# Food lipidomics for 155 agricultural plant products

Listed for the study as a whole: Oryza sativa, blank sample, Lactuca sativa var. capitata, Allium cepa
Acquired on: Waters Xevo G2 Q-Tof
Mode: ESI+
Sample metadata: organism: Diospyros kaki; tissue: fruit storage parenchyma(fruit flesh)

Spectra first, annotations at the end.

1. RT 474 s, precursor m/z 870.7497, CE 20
571.4740 (100) C37H63O4+,
575.4791 (74),
575.5084 (61) C37H67O4+,
599.4936 (40),
576.5034 (39) C36H66NO4+,
870.7564 (36) C55H100NO6+ (precursor),
261.2211 (27) C18H29O+,
572.4753 (27),
599.5158 (22),
600.4988 (17),
600.5259 (16) C35H70NO6+,
601.5028 (16),
577.4775 (12) C36H65O5+,
836.7074 (11) C54H94NO5+ loss of CH6O,
243.2153 (11),
163.1377 (10),
854.7153 (9) C54H96NO6+ loss of CH4,
853.7396 (9),
265.2551 (8) C18H33O+,
261.2360 (7),
573.4944 (7),
237.2120 (6)
2. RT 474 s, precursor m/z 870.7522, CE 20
575.5051 (100) C37H67O4+,
572.4791 (83),
571.4604 (63),
571.4856 (50),
600.5073 (48),
576.4925 (46) C36H66NO4+,
599.4813 (39),
261.2232 (38) C18H29O+,
599.5123 (28),
627.1036 (26),
135.1186 (22) C10H15+,
576.5183 (19) C33H70NO6+,
599.5310 (17) C36H71O6+,
836.6983 (17),
835.7080 (16),
107.0775 (14),
573.4938 (14),
580.3492 (14),
853.7155 (13),
601.5143 (13) C39H69O4+,
265.2495 (12),
339.2990 (11)
3. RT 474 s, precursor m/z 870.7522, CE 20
575.5035 (100) C37H67O4+,
571.4719 (77) C37H63O4+,
599.5016 (76) C39H67O4+,
853.6987 (34),
576.5007 (30) C36H66NO4+,
870.7394 (26),
600.5043 (17),
572.4830 (14) C33H66NO6+,
261.2270 (12),
854.7213 (11) C54H96NO6+ loss of CH4,
572.6095 (9) C40H78N+,
601.5161 (9) C39H69O4+,
222.1556 (8),
572.4510 (6),
121.1022 (6) C9H13+,
575.3934 (5),
339.3033 (5) C25H39+,
149.1328 (5) C11H17+,
836.7642 (5),
575.4437 (4),
573.4686 (4),
577.5141 (4)
4. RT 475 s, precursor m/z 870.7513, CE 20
575.5049 (100) C37H67O4+,
571.4738 (86) C37H63O4+,
599.4996 (84) C39H67O4+,
870.7612 (44) C55H100NO6+ (precursor),
576.4993 (35) C36H66NO4+,
600.5089 (28),
572.4760 (21),
261.2183 (18),
612.8171 (15),
601.5065 (15),
149.1351 (14),
577.5145 (13) C37H69O4+,
571.4252 (12),
853.7496 (12),
121.1041 (11),
339.2898 (11) C21H39O3+,
573.4788 (11),
135.1192 (10),
576.5211 (9) C33H70NO6+,
244.2111 (9),
854.7469 (8),
237.2290 (8)
5. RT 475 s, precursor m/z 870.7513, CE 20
571.4680 (100) C37H63O4+,
599.5043 (47) C39H67O4+,
600.4974 (40) C38H66NO4+,
575.4921 (39),
575.5201 (32) C34H71O6+,
870.7475 (29) C55H100NO6+ (precursor),
576.4949 (28) C36H66NO4+,
572.4731 (26),
602.4927 (18),
853.7353 (18) C55H97O6+ loss of NH3,
573.4893 (15) C37H65O4+,
135.1114 (15),
601.5128 (14) C39H69O4+,
576.5206 (13),
261.2248 (13),
855.6978 (10),
576.3552 (9),
121.1020 (8) C9H13+,
854.7470 (8),
147.1164 (7) C11H15+,
135.1243 (7),
572.4442 (7)
6. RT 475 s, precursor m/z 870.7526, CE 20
571.4628 (100),
575.4997 (88) C37H67O4+,
576.5191 (66) C33H70NO6+,
599.5072 (61) C39H67O4+,
870.7628 (41) C55H100NO6+ (precursor),
572.4797 (40),
600.5064 (30),
573.4839 (19),
599.5344 (18) C40H71O3+,
261.2270 (18),
597.4951 (17),
853.6985 (17),
123.1103 (16),
577.5066 (9),
135.1146 (8),
121.0981 (8),
573.4604 (8),
121.1061 (8),
265.2587 (7),
237.2288 (7),
149.1271 (7),
237.1732 (6)
7. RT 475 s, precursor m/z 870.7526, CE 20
575.5069 (100) C37H67O4+,
599.5054 (79) C39H67O4+,
571.4696 (76) C37H63O4+,
572.4775 (39),
576.5069 (38),
600.5135 (20),
853.7315 (18) C55H97O6+ loss of NH3,
573.4733 (17),
854.7311 (14) C54H96NO6+ loss of CH4,
121.0926 (12),
121.1057 (10),
261.2253 (9),
573.5021 (8),
163.1519 (8),
575.5486 (8) C42H71+,
237.2215 (8) C16H29O+,
243.2076 (7),
135.1162 (7) C10H15+,
261.2098 (7),
597.4940 (7),
577.5170 (6) C37H69O4+,
675.5451 (5)
8. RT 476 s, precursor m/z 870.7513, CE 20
575.4905 (100),
573.4833 (67) C37H65O4+,
571.4681 (53) C37H63O4+,
599.5020 (53) C39H67O4+,
576.5038 (44) C36H66NO4+,
600.5180 (40) C35H70NO6+,
870.7443 (31) C55H100NO6+ (precursor),
572.4760 (30),
854.7451 (29),
261.2209 (29) C18H29O+,
853.7159 (22),
577.5042 (22),
572.4574 (15),
597.4996 (13),
574.4989 (13) C33H68NO6+,
187.1383 (13),
597.4736 (12),
854.7007 (12),
262.2286 (12),
107.0914 (9),
317.2459 (8) C21H33O2+,
237.2279 (8)

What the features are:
1 (870.7497): Ion formula C55H100NO6+; adduct and structure open. Likely class: Glycerolipids.
2 (870.7522): Ion formula C55H100NO6+; adduct and structure open. Likely class: Glycerolipids.
3 (870.7522): Ion formula C55H100NO6+; adduct and structure open. Likely class: Glycerolipids.
4 (870.7513): Ion formula C55H100NO6+; adduct and structure open. Likely class: Glycerolipids.
5 (870.7513): Ion formula C55H100NO6+; adduct and structure open. Likely class: Glycerolipids.
6 (870.7526): Ion formula C55H100NO6+; adduct and structure open. Likely class: Glycerolipids.
7 (870.7526): Lipid: TG 52:5 (C55H96O6, [M+NH4]+).
8 (870.7513): Ion formula C55H100NO6+; adduct and structure open. Likely class: Glycerolipids.
